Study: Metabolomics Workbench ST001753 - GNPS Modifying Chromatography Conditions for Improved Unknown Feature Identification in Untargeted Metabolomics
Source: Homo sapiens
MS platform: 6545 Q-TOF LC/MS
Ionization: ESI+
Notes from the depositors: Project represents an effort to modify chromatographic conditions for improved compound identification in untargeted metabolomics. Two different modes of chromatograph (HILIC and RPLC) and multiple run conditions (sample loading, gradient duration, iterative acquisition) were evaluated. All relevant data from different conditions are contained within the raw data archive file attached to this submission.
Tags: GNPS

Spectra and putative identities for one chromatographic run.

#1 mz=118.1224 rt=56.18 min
+ [<5%] | 46.0660 [C2H8N+ (loss of C4H8O)] 90.0888 91.0524
++ [5-25%] | 42.0344 74.0966 [C4H12N+ (loss of C2H4O)] 118.1222 [C6H16NO+ (precursor)]
+++ [25-60%] | 45.0338 [C2H5O+ (loss of C4H11N)] 58.0653 [C3H8N+ (loss of C3H8O)] 59.0731 72.0804 [C4H10N+ (loss of C2H6O)] 100.1121 [C6H14N+ (loss of H2O)]
++++ [>60%] | 44.0504 [C2H6N+ (loss of C4H10O)]
ID: [M+H]+, C6H15NO, CCN(CC)CCO, N,N-Diethylethanolamine [level 2]. (Organic nitrogen compounds > Organonitrogen compounds)

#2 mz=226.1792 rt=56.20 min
++ [5-25%] | 60.0442 [C2H6NO+ (loss of C11H18O)] 67.0531 [C5H7+ (loss of C8H17NO2)] 72.0806 [C4H10N+ (loss of C9H14O2)] 81.0690 [C6H9+ (loss of C7H15NO2)] 84.0819 86.0603 [C4H8NO+ (loss of C9H16O)] 93.0709 100.0735 118.0761 135.1164 [C10H15+ (loss of C3H9NO2)] 149.0970 163.1453
+++ [25-60%] | 43.0180 [C2H3O+ (loss of C11H21NO)] 55.0538 [C4H7+ (loss of C9H17NO2)] 83.0843 [C6H11+ (loss of C7H13NO2)] 95.0862 [C7H11+ (loss of C6H13NO2)] 121.1016 [C9H13+ (loss of C4H11NO2)]
++++ [>60%] | 69.0695 [C5H9+ (loss of C8H15NO2)]
ID: Tentative composition C13H24NO2+.

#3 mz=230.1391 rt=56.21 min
+ [<5%] | 43.0538 [C3H7+ (loss of C9H9N5)] 56.0570 58.0633 83.0597 107.0586 147.0933 162.0453 184.2023 189.1113 212.2341 213.1124
++ [5-25%] | 42.0341 [C2H4N+ (loss of C10H12N4)] 82.0646 [C5H8N+ (loss of C7H8N4)] 148.0847 149.0806
+++ [25-60%] | 124.0875 [C6H10N3+ (loss of C6H6N2)]
++++ [>60%] | 230.1380 [C12H16N5+ (precursor)]
ID: Composition C12H16N5+; not identified further.

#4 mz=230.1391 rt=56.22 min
+ [<5%] | 41.0381 [C3H5+ (loss of C9H11N5)] 42.0331 [C2H4N+ (loss of C10H12N4)] 44.0493 [C2H6N+ (loss of C10H10N4)] 57.0706 [C4H9+ (loss of C8H7N5)] 62.0607 85.1010 [C6H13+ (loss of C6H3N5)] 106.0632 107.0593 [C6H7N2+ (loss of C6H9N3)] 148.1091 149.1284 172.0857 [C10H10N3+ (loss of C2H6N2)] 189.1094
++ [5-25%] | 80.0485 [C5H6N+ (loss of C7H10N4)] 82.0648 [C5H8N+ (loss of C7H8N4)] 124.0863 [C6H10N3+ (loss of C6H6N2)] 148.0843 149.0802
++++ [>60%] | 230.1386 [C12H16N5+ (precursor)]
ID: Composition C12H16N5+; not identified further. Likely class: Diazines.

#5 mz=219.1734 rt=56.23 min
+ [<5%] | 41.0389 43.0171 89.0754 162.1014 176.0529 186.1329
++ [5-25%] | 43.0541 [C3H7+ (loss of C12H16O)] 88.0770 95.0853 [C7H11+ (loss of C8H12O)] 133.0643 [C9H9O+ (loss of C6H14)] 135.0773 149.0934 163.1120 [C11H15O+ (loss of C4H8)] 201.1559
+++ [25-60%] | 203.1399
++++ [>60%] | 57.0702 [C4H9+ (loss of C11H14O)] 219.1724 [C15H23O+ (precursor)]
ID: Likely formula C15H22O ([M+H]+, ion C15H23O+).
Possible structures for C15H22O [M+H]+ (probability): 3,5-Di-tert-butylbenzaldehyde, CC(C)(C)c1cc(C=O)cc(C(C)(C)C)c1 (0.13); something else (0.87)

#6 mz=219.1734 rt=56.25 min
+ [<5%] | 109.0976 119.0846 [C9H11+ (loss of C6H12O)] 129.0699 135.1150 145.0646 149.0952
++ [5-25%] | 83.0868 107.0852 [C8H11+ (loss of C7H12O)] 121.0640 [C8H9O+ (loss of C7H14)] 123.0812 [C8H11O+ (loss of C7H12)] 133.0979 161.1323 [C12H17+ (loss of C3H6O)] 163.1075 203.1361
+++ [25-60%] | 219.1723 [C15H23O+ (precursor)]
++++ [>60%] | 57.0700 [C4H9+ (loss of C11H14O)]
ID: Composition C15H23O+; not identified further.
Possible structures for C15H22O [M+H]+ (probability): C=C1C=C(C(C)(C)C)C(=O)C(C(C)(C)C)=C1 (0.08); 3,5-Di-tert-butylbenzaldehyde, CC(C)(C)c1cc(C=O)cc(C(C)(C)C)c1 (0.05); something else (0.87)

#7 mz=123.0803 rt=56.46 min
++ [5-25%] | 44.9970 55.0549 [C4H7+ (loss of C4H4O)] 69.0340 [C4H5O+ (loss of C4H6)] 80.0608 81.0433 81.0702 [C6H9+ (loss of C2H2O)] 82.0280 95.0595 95.0860 [C7H11+ (loss of CO)] 96.0672 103.0524 105.0688 [C8H9+ (loss of H2O)] 107.0679 108.0558 [C7H8O+•]
+++ [25-60%] | 43.0180 [C2H3O+ (loss of C6H8)] 67.0539 [C5H7+ (loss of C3H4O)] 79.0537 [C6H7+ (loss of C2H4O)]
++++ [>60%] | 123.0789 [C8H11O+ (precursor)]
ID: Likely formula C8H10O ([M+H]+, ion C8H11O+).

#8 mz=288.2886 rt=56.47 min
+ [<5%] | 70.0632 71.0857 [C5H11+] 74.0598 83.0869 88.0764 113.0592 126.0536 225.0846 225.1629 243.1170 272.2013
++ [5-25%] | 43.0548 [C3H7+] 44.0495 57.0704 [C4H9+] 240.2635 270.2776 [C17H36NO+ (loss of H2O)]
+++ [25-60%] | 106.0852
++++ [>60%] | 288.2882 [C17H38NO2+ (precursor)]
ID: Composition C17H38NO2+; not identified further.

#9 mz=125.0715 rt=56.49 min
+ [<5%] | 43.0363 43.0539 66.0333 109.0765
++ [5-25%] | 41.0393 [C3H5+ (loss of C3H4N2O)] 43.0181 [C2H3O+ (loss of C4H6N2)] 56.0494 [C3H6N+ (loss of C3H3NO)] 77.0372 79.0523 107.0620 125.0697 [C6H9N2O+ (precursor)]
++++ [>60%] | 42.0344 [C2H4N+ (loss of C4H5NO)] 84.0449 [C4H6NO+ (loss of C2H3N)]
ID: Composition C6H9N2O+; not identified further.

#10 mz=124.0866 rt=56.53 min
+ [<5%] | 59.0584 65.0365 68.0577 69.0422 80.0475 105.0409 106.0657 107.0807
++ [5-25%] | 43.0180 66.0336 [C4H4N+ (loss of C2H6N2)] 79.0538 107.0612 [C6H7N2+ (loss of NH3)]
+++ [25-60%] | 42.0339 [C2H4N+ (loss of C4H6N2)] 83.0604 [C4H7N2+ (loss of C2H3N)]
++++ [>60%] | 124.0870 [C6H10N3+ (precursor)]
ID: Composition C6H10N3+; not identified further.

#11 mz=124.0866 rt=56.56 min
+ [<5%] | 42.0577 55.0543 [C4H7+ (loss of C2H3N3)] 66.0333 [C4H4N+ (loss of C2H6N2)] 67.0516 80.0513 92.0572
++ [5-25%] | 69.0718 77.0378 79.0541 107.0555 109.0594
+++ [25-60%] | 83.0596 [C4H7N2+ (loss of C2H3N)]
++++ [>60%] | 42.0342 [C2H4N+ (loss of C4H6N2)] 124.0862 [C6H10N3+ (precursor)]
ID: Composition C6H10N3+; not identified further.

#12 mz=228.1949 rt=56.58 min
++ [5-25%] | 41.0392 [C3H5+ (loss of C10H21NO2)] 43.0551 [C3H7+ (loss of C10H19NO2)] 57.0703 [C4H9+ (loss of C9H17NO2)] 81.0693 [C6H9+ (loss of C7H17NO2)] 83.0869 85.0654 [C5H9O+ (loss of C8H17NO)] 93.0704 [C7H9+ (loss of C6H17NO2)] 101.1066 111.0820 119.0861 [C9H11+ (loss of C4H15NO2)] 147.1118 169.8662 175.1432
+++ [25-60%] | 55.0547 [C4H7+ (loss of C9H19NO2)] 69.0707 [C5H9+ (loss of C8H17NO2)] 109.1003 [C8H13+ (loss of C5H13NO2)]
++++ [>60%] | 67.0544 [C5H7+ (loss of C8H19NO2)] 95.0853 [C7H11+ (loss of C6H15NO2)]
ID: Composition C13H26NO2+; not identified further.

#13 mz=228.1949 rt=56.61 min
++ [5-25%] | 43.0544 [C3H7+ (loss of C10H19NO2)] 55.0187 [C3H3O+ (loss of C10H23NO)] 57.0329 [C3H5O+ (loss of C10H21NO)] 57.0702 69.0690 [C5H9+ (loss of C8H17NO2)] 83.0846 [C6H11+ (loss of C7H15NO2)] 97.1026 109.1027 111.0791 111.1112 149.1289 165.1269 175.1417
+++ [25-60%] | 55.0545 [C4H7+ (loss of C9H19NO2)] 81.0698 [C6H9+ (loss of C7H17NO2)] 133.0998
++++ [>60%] | 67.0550 [C5H7+ (loss of C8H19NO2)] 95.0854 [C7H11+ (loss of C6H15NO2)]
ID: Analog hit: gabapentin | NCC1(CC(=O)O)CCCCC1 | [M+H]+ | delta +56.0626 | +C4H8. Ion C13H26NO2+, neutral C13H25NO2. The scaffold is a hypothesis.

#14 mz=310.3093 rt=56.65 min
++ [5-25%] | 69.0336 [C4H5O+] 95.0836 100.0734 123.0794 [C8H11O+ (loss of C12H29N)] 123.1171 [C9H15+ (loss of C11H25NO)] 128.1055 135.1161 [C10H15+ (loss of C10H25NO)] 149.1311 [C11H17+ (loss of C9H23NO)] 181.1572 [C12H21O+ (loss of C8H19N)] 191.0747
+++ [25-60%] | 57.0700 [C4H9+] 67.0546 [C5H7+] 69.0694 [C5H9+] 71.0855 [C5H11+] 83.0859 [C6H11+] 111.1175 [C8H15+ (loss of C12H25NO)] 121.1018 [C9H13+ (loss of C11H27NO)]
++++ [>60%] | 97.1011 [C7H13+]
ID: Composition C20H40NO+; not identified further. Likely class: Fatty Acyls.

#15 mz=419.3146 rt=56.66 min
+ [<5%] | 46.0405 72.0874 113.0613 150.0234 189.1628 271.1117 272.0911 292.1363
++ [5-25%] | 43.0546 [C3H7+] 93.0324 108.0443 387.2412 402.1969 419.3167 [C26H43O4+ (precursor)]
++++ [>60%] | 57.0703 [C4H9+] 71.0858 [C5H11+] 85.1012 [C6H13+] 149.0220 [C8H5O3+]
ID: Putatively Bis(3,5,5-trimethylhexyl) phthalate (C26H42O4, [M+H]+): CC(CCOC(=O)c1ccccc1C(=O)OCCC(C)CC(C)(C)C)CC(C)(C)C Ambiguous: Maxacalcitol (C=C1C(=CC=C2CCCC3(C)C2CCC3C(C)OCCC(C)(C)O)CC(O)CC1O) fits too.

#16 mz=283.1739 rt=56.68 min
+ [<5%] | 45.0655 84.0894 90.0634 93.0699 99.0795 107.0854 [C8H11+ (loss of C4H16O7)] 135.0803 140.1428 177.0849
++ [5-25%] | 133.0835
++++ [>60%] | 45.0343 [C2H5O+] 89.0595 [C4H9O2+ (*CCOCCO)]
ID: Best structure, with high confidence: Hexaethylene glycol, OCCOCCOCCOCCOCCOCCO (C12H26O7, [M+H]+). Likely class: Organooxygen compounds.
Possible structures for C12H26O7 [M+H]+ (probability): Hexaethylene glycol, OCCOCCOCCOCCOCCOCCO (0.96); something else (0.04)

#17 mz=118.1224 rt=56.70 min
+ [<5%] | 102.0530
++ [5-25%] | 45.0340 [C2H5O+ (loss of C4H11N)] 46.0653 [C2H8N+ (loss of C4H8O)] 62.9281 70.0638 74.0964 [C4H12N+ (loss of C2H4O)]
+++ [25-60%] | 58.0656 [C3H8N+ (loss of C3H8O)] 59.0735 72.0806 [C4H10N+ (loss of C2H6O)] 100.1116 [C6H14N+ (loss of H2O)] 118.1222 [C6H16NO+ (precursor)]
++++ [>60%] | 44.0502 [C2H6N+ (loss of C4H10O)]
ID: C6H15NO, seen as [M+H]+. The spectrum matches N,N-Diethylethanolamine, CCN(CC)CCO (MSI level 2).

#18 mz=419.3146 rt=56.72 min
+ [<5%] | 127.1475 [C9H19+] 229.1438 401.0467 401.3033 [C26H41O3+ (loss of H2O)]
++ [5-25%] | 43.0545 [C3H7+] 45.0445 59.0597 108.0435 119.0849 [C9H11+] 150.0257 326.0212 345.1449 401.0758 419.3144 [C26H43O4+ (precursor)]
+++ [25-60%] | 85.1008 [C6H13+]
++++ [>60%] | 57.0704 [C4H9+] 71.0859 [C5H11+] 149.0223 [C8H5O3+]
ID: Best formula C26H42O4 as [M+H]+; not identified further.

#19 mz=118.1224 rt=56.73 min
+ [<5%] | 60.0449
++ [5-25%] | 46.0647 [C2H8N+ (loss of C4H8O)] 70.0658 [C4H8N+ (loss of C2H8O)] 74.0964 [C4H12N+ (loss of C2H4O)]
+++ [25-60%] | 45.0345 58.0655 [C3H8N+ (loss of C3H8O)] 59.0729 118.1231 [C6H16NO+ (precursor)]
++++ [>60%] | 44.0503 [C2H6N+ (loss of C4H10O)] 72.0811 [C4H10N+ (loss of C2H6O)] 100.1119 [C6H14N+ (loss of H2O)]
ID: Neutral formula C6H15NO ([M+H]+); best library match N,N-Diethylethanolamine, SMILES CCN(CC)CCO.

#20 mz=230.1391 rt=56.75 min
+ [<5%] | 42.0343 [C2H4N+ (loss of C10H12N4)] 43.0173 66.0331 107.0574 125.1375 136.0818 149.0796 194.1473 212.2384
++ [5-25%] | 44.0501 [C2H6N+ (loss of C10H10N4)] 82.0648 [C5H8N+ (loss of C7H8N4)] 124.0860 [C6H10N3+ (loss of C6H6N2)] 148.0865 [C8H10N3+ (loss of C4H6N2)] 173.0942 [C10H11N3+•] 189.1118 [C10H13N4+ (loss of C2H3N)]
++++ [>60%] | 230.1388 [C12H16N5+ (precursor)]
ID: Composition C12H16N5+; not identified further. Likely class: Diazines.
